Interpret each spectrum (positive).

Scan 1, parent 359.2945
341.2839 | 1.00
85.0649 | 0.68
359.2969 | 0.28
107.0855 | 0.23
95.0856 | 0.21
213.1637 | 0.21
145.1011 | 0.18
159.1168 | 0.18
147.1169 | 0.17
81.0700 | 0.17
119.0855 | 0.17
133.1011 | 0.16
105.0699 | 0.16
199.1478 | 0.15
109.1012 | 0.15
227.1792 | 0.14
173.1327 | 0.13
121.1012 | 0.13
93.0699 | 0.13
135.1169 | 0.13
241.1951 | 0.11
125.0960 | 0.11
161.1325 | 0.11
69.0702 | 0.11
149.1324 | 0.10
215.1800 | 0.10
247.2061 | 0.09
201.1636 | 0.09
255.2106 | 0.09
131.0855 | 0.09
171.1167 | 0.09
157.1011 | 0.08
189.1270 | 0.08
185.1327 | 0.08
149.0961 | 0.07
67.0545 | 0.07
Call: Ion formula C24H39O2+; adduct and structure open. Class: Steroids and steroid derivatives. tR 4.8 min.
Fragment ions: 67.0545 C5H7+ | 69.0702 C5H9+ | 81.0700 C6H9+ | 85.0649 C5H9O+ | 93.0699 C7H9+ | 95.0856 C7H11+ | 105.0699 C8H9+ | 107.0855 C8H11+ | 109.1012 C8H13+ | 119.0855 C9H11+ | 125.0960 C8H13O+ | 131.0855 C10H11+ | 149.0961 C10H13O+ | 149.1324 C11H17+ | 157.1011 C12H13+ | 159.1168 C12H15+ | 161.1325 C12H17+ | 171.1167 C13H15+ | 173.1327 C13H17+ | 185.1327 C14H17+ | 189.1270 C13H17O+ | 199.1478 C15H19+ | 201.1636 C15H21+ | 213.1637 C16H21+ | 215.1800 C16H23+ | 227.1792 C17H23+ | 241.1951 C18H25+ | 247.2061 C17H27O+ | 255.2106 C19H27+ | 341.2839 C24H37O+ (H2O lost) | 359.2969 precursor

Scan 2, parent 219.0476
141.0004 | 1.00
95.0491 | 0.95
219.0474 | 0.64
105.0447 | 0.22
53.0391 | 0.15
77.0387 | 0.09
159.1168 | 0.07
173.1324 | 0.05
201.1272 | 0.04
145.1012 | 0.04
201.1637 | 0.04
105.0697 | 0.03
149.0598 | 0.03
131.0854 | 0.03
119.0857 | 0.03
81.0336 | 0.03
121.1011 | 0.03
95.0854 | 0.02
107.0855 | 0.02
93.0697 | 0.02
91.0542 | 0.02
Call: Diphenylsulfone, O=S(=O)(c1ccccc1)c1ccccc1; C12H10O2S, [M+H]+. No standard was run. Class: Benzene and substituted derivatives. tR 4.8 min.
Ranked candidates for C12H10O2S [M+H]+: Diphenylsulfone, O=S(=O)(c1ccccc1)c1ccccc1, p=0.92 | other, p=0.08
Fragment ions: 53.0391 C4H5+ | 77.0387 C6H5+ phenyl | 95.0491 C6H7O+ | 141.0004 C6H5O2S+ (C6H6 lost) | 219.0474 precursor

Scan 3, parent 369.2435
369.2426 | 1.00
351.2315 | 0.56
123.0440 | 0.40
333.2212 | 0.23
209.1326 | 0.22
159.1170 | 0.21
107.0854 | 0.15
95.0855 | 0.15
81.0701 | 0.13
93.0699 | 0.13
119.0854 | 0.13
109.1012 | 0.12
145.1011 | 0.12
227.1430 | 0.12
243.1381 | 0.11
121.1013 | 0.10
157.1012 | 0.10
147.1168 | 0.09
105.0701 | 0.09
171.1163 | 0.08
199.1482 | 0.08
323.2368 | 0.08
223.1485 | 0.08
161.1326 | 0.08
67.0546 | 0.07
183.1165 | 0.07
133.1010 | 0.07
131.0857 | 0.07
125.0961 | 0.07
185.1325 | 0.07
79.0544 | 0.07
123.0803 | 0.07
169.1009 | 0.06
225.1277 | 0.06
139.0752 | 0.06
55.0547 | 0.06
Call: Ion formula C24H33O3+; adduct and structure open. Class: Steroids and steroid derivatives. tR 4.7 min.
Fragment ions: 55.0547 C4H7+ | 67.0546 C5H7+ | 79.0544 C6H7+ | 81.0701 C6H9+ | 93.0699 C7H9+ | 95.0855 C7H11+ | 105.0701 C8H9+ | 107.0854 C8H11+ | 109.1012 C8H13+ | 119.0854 C9H11+ | 123.0440 C7H7O2+ | 123.0803 C8H11O+ | 125.0961 C8H13O+ | 131.0857 C10H11+ | 139.0752 C8H11O2+ | 157.1012 C12H13+ | 159.1170 C12H15+ | 161.1326 C12H17+ | 169.1009 C13H13+ | 171.1163 C13H15+ | 183.1165 C14H15+ | 185.1325 C14H17+ | 199.1482 C15H19+ | 209.1326 C16H17+ | 223.1485 C17H19+ | 225.1277 C16H17O+ | 227.1430 C16H19O+ | 243.1381 C16H19O2+ | 323.2368 C23H31O+ (CH2O2 lost) | 333.2212 C24H29O+ (2 H2O lost) | 351.2315 C24H31O2+ (H2O lost) | 369.2426 precursor

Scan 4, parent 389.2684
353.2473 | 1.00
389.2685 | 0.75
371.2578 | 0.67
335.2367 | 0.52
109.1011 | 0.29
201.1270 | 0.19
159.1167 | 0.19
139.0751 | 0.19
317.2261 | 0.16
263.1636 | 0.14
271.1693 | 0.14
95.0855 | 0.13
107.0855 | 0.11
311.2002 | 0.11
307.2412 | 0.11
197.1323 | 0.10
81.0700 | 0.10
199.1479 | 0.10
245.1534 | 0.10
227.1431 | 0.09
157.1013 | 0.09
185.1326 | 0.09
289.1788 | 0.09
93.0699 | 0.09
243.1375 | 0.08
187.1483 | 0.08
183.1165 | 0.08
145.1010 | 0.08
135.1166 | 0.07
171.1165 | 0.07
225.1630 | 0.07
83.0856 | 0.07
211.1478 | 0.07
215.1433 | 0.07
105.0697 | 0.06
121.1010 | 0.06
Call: Ion formula C24H37O4+; adduct and structure open. Class: Steroids and steroid derivatives. tR 4.7 min.
Fragment ions: 81.0700 C6H9+ | 83.0856 C6H11+ | 93.0699 C7H9+ | 95.0855 C7H11+ | 105.0697 C8H9+ | 107.0855 C8H11+ | 109.1011 C8H13+ | 139.0751 C8H11O2+ | 157.1013 C12H13+ | 159.1167 C12H15+ | 171.1165 C13H15+ | 183.1165 C14H15+ | 185.1326 C14H17+ | 187.1483 C14H19+ | 197.1323 C15H17+ | 199.1479 C15H19+ | 201.1270 C14H17O+ | 211.1478 C16H19+ | 215.1433 C15H19O+ | 225.1630 C17H21+ | 227.1431 C16H19O+ | 243.1375 C16H19O2+ | 245.1534 C16H21O2+ | 263.1636 C16H23O3+ | 271.1693 C18H23O2+ | 289.1788 C18H25O3+ | 307.2412 C23H31+ (CH6O4 lost) | 311.2002 C21H27O2+ (C3H10O2 lost) | 317.2261 C24H29+ (H8O4 lost) | 335.2367 C24H31O+ (3 H2O lost) | 353.2473 C24H33O2+ (2 H2O lost) | 371.2578 C24H35O3+ (H2O lost) | 389.2685 precursor

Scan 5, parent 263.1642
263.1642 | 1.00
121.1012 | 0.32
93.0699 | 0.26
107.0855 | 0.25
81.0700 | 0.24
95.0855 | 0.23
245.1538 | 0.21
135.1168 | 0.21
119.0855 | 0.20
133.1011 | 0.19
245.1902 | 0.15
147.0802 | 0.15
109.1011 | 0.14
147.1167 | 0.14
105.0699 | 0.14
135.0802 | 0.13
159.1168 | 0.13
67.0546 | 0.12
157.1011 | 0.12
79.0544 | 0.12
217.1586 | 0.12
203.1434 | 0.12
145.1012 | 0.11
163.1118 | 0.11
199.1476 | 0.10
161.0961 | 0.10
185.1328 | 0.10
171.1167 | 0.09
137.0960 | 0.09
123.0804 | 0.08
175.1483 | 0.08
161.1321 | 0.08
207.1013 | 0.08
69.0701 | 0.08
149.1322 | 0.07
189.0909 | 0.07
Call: Ion formula C16H23O3+; adduct and structure open. tR 4.7 min.
Fragment ions: 67.0546 C5H7+ | 69.0701 C5H9+ | 79.0544 C6H7+ | 81.0700 C6H9+ | 93.0699 C7H9+ | 95.0855 C7H11+ | 105.0699 C8H9+ | 107.0855 C8H11+ | 109.1011 C8H13+ | 119.0855 C9H11+ | 123.0804 C8H11O+ | 135.0802 C9H11O+ | 137.0960 C9H13O+ | 147.0802 C10H11O+ | 149.1322 C11H17+ | 157.1011 C12H13+ | 159.1168 C12H15+ | 161.0961 C11H13O+ | 161.1321 C12H17+ | 163.1118 C11H15O+ | 171.1167 C13H15+ (C3H8O3 lost) | 175.1483 C13H19+ (C3H4O3 lost) | 185.1328 C14H17+ (C2H6O3 lost) | 189.0909 C12H13O2+ (C4H10O lost) | 199.1476 C15H19+ (CH2O2 + H2O lost) | 203.1434 C14H19O+ (C2H4O2 lost) | 207.1013 C12H15O3+ (C4H8 lost) | 217.1586 C15H21O+ (CH2O2 lost) | 245.1538 C16H21O2+ (H2O lost) | 263.1642 precursor

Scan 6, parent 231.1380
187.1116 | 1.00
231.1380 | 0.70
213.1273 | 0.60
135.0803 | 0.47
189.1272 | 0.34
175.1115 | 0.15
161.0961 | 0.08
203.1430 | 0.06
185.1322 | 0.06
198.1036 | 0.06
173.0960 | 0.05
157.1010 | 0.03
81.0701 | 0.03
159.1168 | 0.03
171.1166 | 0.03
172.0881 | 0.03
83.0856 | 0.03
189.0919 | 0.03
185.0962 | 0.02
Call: Ion formula C15H19O2+; adduct and structure open. tR 4.8 min.
Fragment ions: 135.0803 C9H11O+ (C6H8O lost) | 161.0961 C11H13O+ (C4H6O lost) | 173.0960 C12H13O+ (C3H6O lost) | 175.1115 C12H15O+ (C3H4O lost) | 185.1322 C14H17+ (CH2O2 lost) | 187.1116 C13H15O+ (C2H4O lost) | 189.1272 C13H17O+ (C2H2O lost) | 203.1430 C14H19O+ (CO lost) | 213.1273 C15H17O+ (H2O lost) | 231.1380 precursor

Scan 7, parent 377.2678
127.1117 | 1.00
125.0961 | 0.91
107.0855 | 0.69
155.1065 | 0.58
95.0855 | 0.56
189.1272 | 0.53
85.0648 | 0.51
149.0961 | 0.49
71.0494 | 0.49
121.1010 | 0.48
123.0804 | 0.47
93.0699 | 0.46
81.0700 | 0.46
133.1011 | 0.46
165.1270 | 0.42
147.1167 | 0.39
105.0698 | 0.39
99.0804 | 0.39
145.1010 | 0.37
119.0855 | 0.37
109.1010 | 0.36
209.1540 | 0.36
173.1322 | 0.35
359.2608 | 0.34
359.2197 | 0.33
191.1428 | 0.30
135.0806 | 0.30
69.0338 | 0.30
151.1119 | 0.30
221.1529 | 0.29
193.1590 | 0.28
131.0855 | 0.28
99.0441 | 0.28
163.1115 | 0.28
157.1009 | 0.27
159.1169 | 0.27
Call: Ion formula C23H37O4+; adduct and structure open. Another ion of the same compound would help confirm this. tR 4.7 min.
Fragment ions: 69.0338 C4H5O+ | 71.0494 C4H7O+ | 81.0700 C6H9+ | 85.0648 C5H9O+ | 93.0699 C7H9+ | 95.0855 C7H11+ | 99.0441 C5H7O2+ | 99.0804 C6H11O+ | 105.0698 C8H9+ | 107.0855 C8H11+ | 109.1010 C8H13+ | 119.0855 C9H11+ | 123.0804 C8H11O+ | 125.0961 C8H13O+ | 127.1117 C8H15O+ | 131.0855 C10H11+ | 135.0806 C9H11O+ | 149.0961 C10H13O+ | 151.1119 C10H15O+ | 155.1065 C9H15O2+ | 157.1009 C12H13+ | 159.1169 C12H15+ | 163.1115 C11H15O+ | 165.1270 C11H17O+ | 173.1322 C13H17+ | 189.1272 C13H17O+ | 191.1428 C13H19O+ | 193.1590 C13H21O+ | 209.1540 C13H21O2+ | 221.1529 C14H21O2+

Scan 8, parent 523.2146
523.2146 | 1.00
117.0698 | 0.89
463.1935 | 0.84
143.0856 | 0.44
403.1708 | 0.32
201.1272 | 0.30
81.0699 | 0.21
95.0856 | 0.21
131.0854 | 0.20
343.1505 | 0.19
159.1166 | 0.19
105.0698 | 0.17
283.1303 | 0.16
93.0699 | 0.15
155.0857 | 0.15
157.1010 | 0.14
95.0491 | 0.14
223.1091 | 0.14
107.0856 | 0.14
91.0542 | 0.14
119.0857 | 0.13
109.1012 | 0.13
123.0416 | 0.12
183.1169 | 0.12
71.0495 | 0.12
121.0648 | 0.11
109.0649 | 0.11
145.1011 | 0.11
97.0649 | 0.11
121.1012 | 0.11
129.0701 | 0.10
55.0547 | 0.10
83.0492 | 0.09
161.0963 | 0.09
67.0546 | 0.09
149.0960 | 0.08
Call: Likely formula C24H36O11 ([M+Na]+, ion C24H36NaO11+). tR 4.8 min.
Fragment ions: 55.0547 C4H7+ | 67.0546 C5H7+ | 71.0495 C4H7O+ | 81.0699 C6H9+ | 83.0492 C5H7O+ | 91.0542 C7H7+ | 93.0699 C7H9+ | 95.0491 C6H7O+ | 95.0856 C7H11+ | 97.0649 C6H9O+ | 105.0698 C8H9+ | 107.0856 C8H11+ | 109.0649 C7H9O+ | 109.1012 C8H13+ | 117.0698 C9H9+ | 119.0857 C9H11+ | 121.0648 C8H9O+ | 123.0416 C5H8NaO2+ | 129.0701 C10H9+ | 131.0854 C10H11+ | 143.0856 C11H11+ | 149.0960 C10H13O+ | 155.0857 C12H11+ | 157.1010 C12H13+ | 159.1166 C12H15+ | 161.0963 C11H13O+ | 183.1169 C14H15+ | 201.1272 C14H17O+ | 223.1091 C14H16NaO+ | 283.1303 C16H20NaO3+ | 343.1505 C18H24NaO5+ | 463.1935 C22H32NaO9+ (C2H4O2 lost) | 523.2146 precursor

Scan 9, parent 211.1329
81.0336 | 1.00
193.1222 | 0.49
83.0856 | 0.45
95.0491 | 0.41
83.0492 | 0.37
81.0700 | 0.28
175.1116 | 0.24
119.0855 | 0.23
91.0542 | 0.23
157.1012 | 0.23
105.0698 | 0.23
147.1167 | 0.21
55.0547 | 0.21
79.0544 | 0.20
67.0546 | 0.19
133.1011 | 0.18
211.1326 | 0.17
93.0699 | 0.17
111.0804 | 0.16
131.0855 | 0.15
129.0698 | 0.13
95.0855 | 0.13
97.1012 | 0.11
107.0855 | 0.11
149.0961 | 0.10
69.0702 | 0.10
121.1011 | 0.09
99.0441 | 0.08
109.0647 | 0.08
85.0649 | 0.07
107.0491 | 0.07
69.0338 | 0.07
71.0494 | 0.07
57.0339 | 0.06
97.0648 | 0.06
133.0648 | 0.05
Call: Ion formula C12H19O3+; adduct and structure open. tR 4.7 min.
Ranked candidates for C12H18O3 [M+H]+: 2-furan-octanoic acid, O=C(O)CCCCCCCc1ccco1, p=0.35 | other, p=0.65
Fragment ions: 55.0547 C4H7+ | 57.0339 C3H5O+ | 67.0546 C5H7+ | 69.0338 C4H5O+ | 69.0702 C5H9+ | 71.0494 C4H7O+ | 79.0544 C6H7+ | 81.0336 C5H5O+ | 81.0700 C6H9+ | 83.0492 C5H7O+ | 83.0856 C6H11+ | 85.0649 C5H9O+ | 91.0542 C7H7+ | 93.0699 C7H9+ | 95.0491 C6H7O+ | 95.0855 C7H11+ | 97.0648 C6H9O+ | 97.1012 C7H13+ | 99.0441 C5H7O2+ | 105.0698 C8H9+ | 107.0491 C7H7O+ | 107.0855 C8H11+ | 109.0647 C7H9O+ | 111.0804 C7H11O+ | 119.0855 C9H11+ (C3H8O3 lost) | 129.0698 C10H9+ (C2H10O3 lost) | 131.0855 C10H11+ (C2H8O3 lost) | 133.0648 C9H9O+ (C3H10O2 lost) | 149.0961 C10H13O+ (C2H6O2 lost) | 157.1012 C12H13+ (3 H2O lost) | 175.1116 C12H15O+ (2 H2O lost) | 193.1222 C12H17O2+ (H2O lost) | 211.1326 precursor

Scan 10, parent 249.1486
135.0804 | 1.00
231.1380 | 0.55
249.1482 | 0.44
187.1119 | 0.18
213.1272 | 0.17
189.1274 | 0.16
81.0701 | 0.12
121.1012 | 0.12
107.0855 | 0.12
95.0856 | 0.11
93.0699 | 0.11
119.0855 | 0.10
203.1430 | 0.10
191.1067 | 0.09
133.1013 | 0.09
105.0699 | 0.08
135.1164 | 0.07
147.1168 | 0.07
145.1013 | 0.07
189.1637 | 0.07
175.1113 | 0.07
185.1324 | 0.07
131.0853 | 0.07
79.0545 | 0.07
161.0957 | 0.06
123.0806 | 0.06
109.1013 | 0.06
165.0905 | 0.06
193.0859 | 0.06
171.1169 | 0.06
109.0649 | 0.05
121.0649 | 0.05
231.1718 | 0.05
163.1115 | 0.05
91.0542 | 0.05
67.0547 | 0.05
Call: Likely formula C15H20O3 ([M+H]+, ion C15H21O3+). Class: Prenol lipids. tR 4.8 min.
Fragment ions: 67.0547 C5H7+ | 79.0545 C6H7+ | 81.0701 C6H9+ | 91.0542 C7H7+ | 93.0699 C7H9+ | 95.0856 C7H11+ | 105.0699 C8H9+ | 107.0855 C8H11+ | 109.0649 C7H9O+ | 109.1013 C8H13+ | 119.0855 C9H11+ | 121.0649 C8H9O+ | 123.0806 C8H11O+ | 131.0853 C10H11+ | 135.0804 C9H11O+ | 161.0957 C11H13O+ (C4H8O2 lost) | 163.1115 C11H15O+ (C4H6O2 lost) | 165.0905 C10H13O2+ (C5H8O lost) | 171.1169 C13H15+ (C2H6O3 lost) | 175.1113 C12H15O+ (C3H6O2 lost) | 185.1324 C14H17+ (CH2O2 + H2O lost) | 187.1119 C13H15O+ (C2H6O2 lost) | 189.1274 C13H17O+ (C2H4O2 lost) | 191.1067 C12H15O2+ (C3H6O lost) | 193.0859 C11H13O3+ (C4H8 lost) | 203.1430 C14H19O+ (CH2O2 lost) | 213.1272 C15H17O+ (2 H2O lost) | 231.1380 C15H19O2+ (H2O lost) | 249.1482 precursor

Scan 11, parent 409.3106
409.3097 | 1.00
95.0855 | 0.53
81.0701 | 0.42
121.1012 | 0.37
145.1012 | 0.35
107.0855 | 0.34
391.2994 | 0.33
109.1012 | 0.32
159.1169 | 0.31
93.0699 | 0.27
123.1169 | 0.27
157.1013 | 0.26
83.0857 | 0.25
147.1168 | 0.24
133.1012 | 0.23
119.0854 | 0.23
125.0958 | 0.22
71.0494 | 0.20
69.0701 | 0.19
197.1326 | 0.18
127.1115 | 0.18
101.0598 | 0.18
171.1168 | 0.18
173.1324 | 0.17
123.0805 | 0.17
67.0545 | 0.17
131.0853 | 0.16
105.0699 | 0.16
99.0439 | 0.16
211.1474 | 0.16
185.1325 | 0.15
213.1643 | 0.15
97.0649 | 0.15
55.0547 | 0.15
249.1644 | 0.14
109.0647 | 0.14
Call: Ion formula C28H41O2+; adduct and structure open. tR 4.7 min.
Fragment ions: 55.0547 C4H7+ | 67.0545 C5H7+ | 69.0701 C5H9+ | 71.0494 C4H7O+ | 81.0701 C6H9+ | 83.0857 C6H11+ | 93.0699 C7H9+ | 95.0855 C7H11+ | 97.0649 C6H9O+ | 99.0439 C5H7O2+ | 101.0598 C5H9O2+ | 105.0699 C8H9+ | 107.0855 C8H11+ | 109.0647 C7H9O+ | 109.1012 C8H13+ | 119.0854 C9H11+ | 123.0805 C8H11O+ | 123.1169 C9H15+ | 125.0958 C8H13O+ | 127.1115 C8H15O+ | 131.0853 C10H11+ | 157.1013 C12H13+ | 159.1169 C12H15+ | 171.1168 C13H15+ | 173.1324 C13H17+ | 185.1325 C14H17+ | 197.1326 C15H17+ | 211.1474 C16H19+ | 213.1643 C16H21+ | 249.1644 C19H21+ | 391.2994 C28H39O+ (H2O lost) | 409.3097 precursor

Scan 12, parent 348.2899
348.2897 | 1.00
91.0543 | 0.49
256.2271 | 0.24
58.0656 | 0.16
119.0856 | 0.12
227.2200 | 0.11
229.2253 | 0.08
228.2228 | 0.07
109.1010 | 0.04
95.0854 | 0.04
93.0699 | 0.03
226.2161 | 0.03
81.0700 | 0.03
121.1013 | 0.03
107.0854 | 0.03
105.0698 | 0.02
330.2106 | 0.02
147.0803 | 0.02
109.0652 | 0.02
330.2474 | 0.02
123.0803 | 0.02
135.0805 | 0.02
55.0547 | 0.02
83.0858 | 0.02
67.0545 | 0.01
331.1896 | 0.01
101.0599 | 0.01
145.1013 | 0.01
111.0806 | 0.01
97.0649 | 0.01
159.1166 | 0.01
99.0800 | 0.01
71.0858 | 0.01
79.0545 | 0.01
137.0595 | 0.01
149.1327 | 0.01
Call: Likely formula C22H38NO2 ([M]+, ion C22H38NO2+). tR 4.8 min.
Ranked candidates for C22H38NO2 [M]+: C[N+](C)(CCCCCCCCCCCCC(=O)O)Cc1ccccc1 (in silico), p=0.19 | other, p=0.81
Fragment ions: 58.0656 C3H8N+ | 81.0700 C6H9+ | 91.0543 C7H7+ | 93.0699 C7H9+ | 95.0854 C7H11+ | 105.0698 C8H9+ | 107.0854 C8H11+ | 109.1010 C8H13+ | 119.0856 C9H11+ | 226.2161 C14H28NO+ | 256.2271 C15H30NO2+ (C7H8 lost) | 348.2897 precursor

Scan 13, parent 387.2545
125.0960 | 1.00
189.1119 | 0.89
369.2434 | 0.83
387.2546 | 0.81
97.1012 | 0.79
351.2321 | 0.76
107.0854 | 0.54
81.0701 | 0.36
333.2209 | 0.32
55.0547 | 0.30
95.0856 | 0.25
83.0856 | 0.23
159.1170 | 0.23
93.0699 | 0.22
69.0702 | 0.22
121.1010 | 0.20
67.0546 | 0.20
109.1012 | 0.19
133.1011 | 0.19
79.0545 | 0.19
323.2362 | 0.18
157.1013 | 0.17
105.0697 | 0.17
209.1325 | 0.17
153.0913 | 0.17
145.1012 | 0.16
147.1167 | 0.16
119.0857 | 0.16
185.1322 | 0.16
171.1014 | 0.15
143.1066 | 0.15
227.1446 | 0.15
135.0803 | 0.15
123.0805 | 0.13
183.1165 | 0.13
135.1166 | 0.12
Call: Ion formula probably C24H35O4+. tR 4.8 min.
Fragment ions: 55.0547 C4H7+ | 67.0546 C5H7+ | 69.0702 C5H9+ | 79.0545 C6H7+ | 81.0701 C6H9+ | 83.0856 C6H11+ | 93.0699 C7H9+ | 95.0856 C7H11+ | 97.1012 C7H13+ | 105.0697 C8H9+ | 107.0854 C8H11+ | 109.1012 C8H13+ | 119.0857 C9H11+ | 123.0805 C8H11O+ | 125.0960 C8H13O+ | 135.0803 C9H11O+ | 143.1066 C8H15O2+ | 153.0913 C9H13O2+ | 157.1013 C12H13+ | 159.1170 C12H15+ | 171.1014 C9H15O3+ | 183.1165 C14H15+ | 185.1322 C14H17+ | 189.1119 C9H17O4+ | 209.1325 C16H17+ | 323.2362 C23H31O+ (CH2O2 + H2O lost) | 333.2209 C24H29O+ (3 H2O lost) | 351.2321 C24H31O2+ (2 H2O lost) | 369.2434 C24H33O3+ (H2O lost) | 387.2546 precursor

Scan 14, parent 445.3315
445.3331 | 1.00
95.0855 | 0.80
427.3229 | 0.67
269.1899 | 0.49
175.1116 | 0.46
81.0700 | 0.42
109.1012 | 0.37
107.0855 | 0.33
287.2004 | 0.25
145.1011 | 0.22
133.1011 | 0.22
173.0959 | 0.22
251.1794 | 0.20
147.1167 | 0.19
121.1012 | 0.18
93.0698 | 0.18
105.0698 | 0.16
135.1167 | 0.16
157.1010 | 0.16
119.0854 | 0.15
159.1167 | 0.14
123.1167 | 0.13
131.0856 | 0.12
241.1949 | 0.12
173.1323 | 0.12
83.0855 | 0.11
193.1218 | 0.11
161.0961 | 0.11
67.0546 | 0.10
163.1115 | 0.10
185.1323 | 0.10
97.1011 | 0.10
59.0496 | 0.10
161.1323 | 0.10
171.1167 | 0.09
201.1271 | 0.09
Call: Ion formula C28H45O4+; adduct and structure open. tR 4.8 min.
Fragment ions: 59.0496 C3H7O+ | 67.0546 C5H7+ | 81.0700 C6H9+ | 83.0855 C6H11+ | 93.0698 C7H9+ | 95.0855 C7H11+ | 97.1011 C7H13+ | 105.0698 C8H9+ | 107.0855 C8H11+ | 109.1012 C8H13+ | 119.0854 C9H11+ | 123.1167 C9H15+ | 131.0856 C10H11+ | 157.1010 C12H13+ | 159.1167 C12H15+ | 161.0961 C11H13O+ | 161.1323 C12H17+ | 163.1115 C11H15O+ | 171.1167 C13H15+ | 173.0959 C12H13O+ | 173.1323 C13H17+ | 175.1116 C12H15O+ | 185.1323 C14H17+ | 193.1218 C12H17O2+ | 201.1271 C14H17O+ | 241.1949 C18H25+ | 269.1899 C19H25O+ | 287.2004 C19H27O2+ | 445.3331 precursor

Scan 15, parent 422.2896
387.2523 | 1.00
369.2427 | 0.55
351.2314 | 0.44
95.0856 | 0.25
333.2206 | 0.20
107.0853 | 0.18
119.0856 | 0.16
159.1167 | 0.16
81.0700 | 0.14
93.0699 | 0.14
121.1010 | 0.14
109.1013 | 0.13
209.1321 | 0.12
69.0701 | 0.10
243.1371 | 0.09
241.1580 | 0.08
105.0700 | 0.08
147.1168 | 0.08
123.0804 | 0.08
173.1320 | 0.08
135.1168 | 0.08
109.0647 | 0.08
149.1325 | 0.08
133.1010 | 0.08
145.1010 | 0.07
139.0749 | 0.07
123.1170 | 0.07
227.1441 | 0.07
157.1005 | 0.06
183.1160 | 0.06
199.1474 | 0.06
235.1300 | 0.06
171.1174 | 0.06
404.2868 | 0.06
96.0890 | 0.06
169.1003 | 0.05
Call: Likely formula C24H36O5 ([M+NH4]+, ion C24H40NO5+). Class: Steroids and steroid derivatives. tR 4.7 min.
Fragment ions: 69.0701 C5H9+ | 81.0700 C6H9+ | 93.0699 C7H9+ | 95.0856 C7H11+ | 105.0700 C8H9+ | 107.0853 C8H11+ | 109.0647 C7H9O+ | 109.1013 C8H13+ | 119.0856 C9H11+ | 123.0804 C8H11O+ | 123.1170 C9H15+ | 139.0749 C8H11O2+ | 149.1325 C11H17+ | 157.1005 C12H13+ | 159.1167 C12H15+ | 169.1003 C13H13+ | 171.1174 C13H15+ | 173.1320 C13H17+ | 183.1160 C14H15+ | 199.1474 C15H19+ | 209.1321 C16H17+ | 333.2206 C24H29O+ (H11NO4 lost) | 351.2314 C24H31O2+ (H9NO3 lost) | 369.2427 C24H33O3+ (2 H2O + NH3 lost) | 387.2523 C24H35O4+ (H2O + NH3 lost)

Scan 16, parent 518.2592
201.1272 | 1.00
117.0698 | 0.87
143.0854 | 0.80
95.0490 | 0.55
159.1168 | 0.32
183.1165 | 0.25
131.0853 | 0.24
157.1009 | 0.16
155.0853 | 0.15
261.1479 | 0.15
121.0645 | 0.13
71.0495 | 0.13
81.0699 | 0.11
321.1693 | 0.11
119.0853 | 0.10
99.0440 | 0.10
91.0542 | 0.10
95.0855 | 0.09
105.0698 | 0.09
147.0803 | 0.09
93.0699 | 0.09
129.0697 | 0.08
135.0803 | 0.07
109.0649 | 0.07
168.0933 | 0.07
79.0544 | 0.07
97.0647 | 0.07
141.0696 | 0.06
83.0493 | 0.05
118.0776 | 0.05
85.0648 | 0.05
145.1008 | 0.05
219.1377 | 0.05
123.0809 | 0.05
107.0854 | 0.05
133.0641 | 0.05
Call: Likely formula C24H36O11 ([M+NH4]+, ion C24H40NO11+). tR 4.8 min.
Fragment ions: 71.0495 C4H7O+ | 79.0544 C6H7+ | 81.0699 C6H9+ | 83.0493 C5H7O+ | 85.0648 C5H9O+ | 91.0542 C7H7+ | 93.0699 C7H9+ | 95.0490 C6H7O+ | 95.0855 C7H11+ | 97.0647 C6H9O+ | 99.0440 C5H7O2+ | 105.0698 C8H9+ | 107.0854 C8H11+ | 109.0649 C7H9O+ | 117.0698 C9H9+ | 119.0853 C9H11+ | 121.0645 C8H9O+ | 123.0809 C8H11O+ | 129.0697 C10H9+ | 131.0853 C10H11+ | 133.0641 C9H9O+ | 135.0803 C9H11O+ | 141.0696 C11H9+ | 143.0854 C11H11+ | 147.0803 C10H11O+ | 155.0853 C12H11+ | 157.1009 C12H13+ | 159.1168 C12H15+ | 183.1165 C14H15+ | 201.1272 C14H17O+ | 219.1377 C14H19O2+ | 261.1479 C16H21O3+ | 321.1693 C18H25O5+

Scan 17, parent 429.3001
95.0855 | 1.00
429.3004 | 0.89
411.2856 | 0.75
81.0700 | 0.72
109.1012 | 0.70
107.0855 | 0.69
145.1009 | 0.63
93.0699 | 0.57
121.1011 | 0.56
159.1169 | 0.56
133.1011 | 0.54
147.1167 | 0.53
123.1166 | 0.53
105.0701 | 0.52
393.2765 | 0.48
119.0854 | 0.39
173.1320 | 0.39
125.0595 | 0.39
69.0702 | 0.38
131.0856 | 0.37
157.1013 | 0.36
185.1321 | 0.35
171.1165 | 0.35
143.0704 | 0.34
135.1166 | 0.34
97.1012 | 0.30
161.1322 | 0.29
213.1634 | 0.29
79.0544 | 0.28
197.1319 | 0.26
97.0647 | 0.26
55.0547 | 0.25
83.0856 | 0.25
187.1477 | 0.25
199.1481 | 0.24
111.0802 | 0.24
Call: Ion formula C27H41O4+; adduct and structure open. tR 4.6 min.
Fragment ions: 55.0547 C4H7+ | 69.0702 C5H9+ | 79.0544 C6H7+ | 81.0700 C6H9+ | 83.0856 C6H11+ | 93.0699 C7H9+ | 95.0855 C7H11+ | 97.0647 C6H9O+ | 97.1012 C7H13+ | 105.0701 C8H9+ | 107.0855 C8H11+ | 109.1012 C8H13+ | 111.0802 C7H11O+ | 119.0854 C9H11+ | 123.1166 C9H15+ | 125.0595 C7H9O2+ | 131.0856 C10H11+ | 143.0704 C7H11O3+ | 157.1013 C12H13+ | 159.1169 C12H15+ | 161.1322 C12H17+ | 171.1165 C13H15+ | 173.1320 C13H17+ | 185.1321 C14H17+ | 187.1477 C14H19+ | 197.1319 C15H17+ | 199.1481 C15H19+ | 213.1634 C16H21+ | 429.3004 precursor

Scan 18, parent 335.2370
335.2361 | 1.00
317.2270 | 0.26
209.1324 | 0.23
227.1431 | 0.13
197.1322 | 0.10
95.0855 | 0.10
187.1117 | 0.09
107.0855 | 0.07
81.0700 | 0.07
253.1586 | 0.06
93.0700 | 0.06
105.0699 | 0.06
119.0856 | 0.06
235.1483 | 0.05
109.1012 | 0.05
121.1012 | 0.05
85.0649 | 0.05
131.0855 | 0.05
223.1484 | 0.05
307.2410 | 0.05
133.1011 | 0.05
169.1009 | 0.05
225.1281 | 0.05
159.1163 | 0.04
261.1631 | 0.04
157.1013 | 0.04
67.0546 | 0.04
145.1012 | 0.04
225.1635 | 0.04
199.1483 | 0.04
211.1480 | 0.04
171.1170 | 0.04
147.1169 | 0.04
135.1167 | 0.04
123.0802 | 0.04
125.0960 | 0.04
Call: Ion formula probably C24H31O+. Possibly formed in the source. tR 4.7 min.
Fragment ions: 67.0546 C5H7+ | 81.0700 C6H9+ | 85.0649 C5H9O+ | 93.0700 C7H9+ | 95.0855 C7H11+ | 105.0699 C8H9+ | 107.0855 C8H11+ | 109.1012 C8H13+ | 119.0856 C9H11+ | 123.0802 C8H11O+ | 125.0960 C8H13O+ | 131.0855 C10H11+ | 157.1013 C12H13+ | 159.1163 C12H15+ | 169.1009 C13H13+ | 171.1170 C13H15+ | 187.1117 C13H15O+ | 197.1322 C15H17+ | 199.1483 C15H19+ | 209.1324 C16H17+ | 211.1480 C16H19+ | 223.1484 C17H19+ | 225.1281 C16H17O+ | 225.1635 C17H21+ | 227.1431 C16H19O+ | 235.1483 C18H19+ | 253.1586 C18H21O+ (C6H10 lost) | 261.1631 C20H21+ (C4H10O lost) | 307.2410 C23H31+ (CO lost) | 317.2270 C24H29+ (H2O lost) | 335.2361 precursor

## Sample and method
Source given for the study: environmental samples
Instrument: Q Exactive
Method: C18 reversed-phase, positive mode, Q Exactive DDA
Study: Earth Microbiome Project - EMP500 - Metabolomics v2 - Q-Exactive
Repository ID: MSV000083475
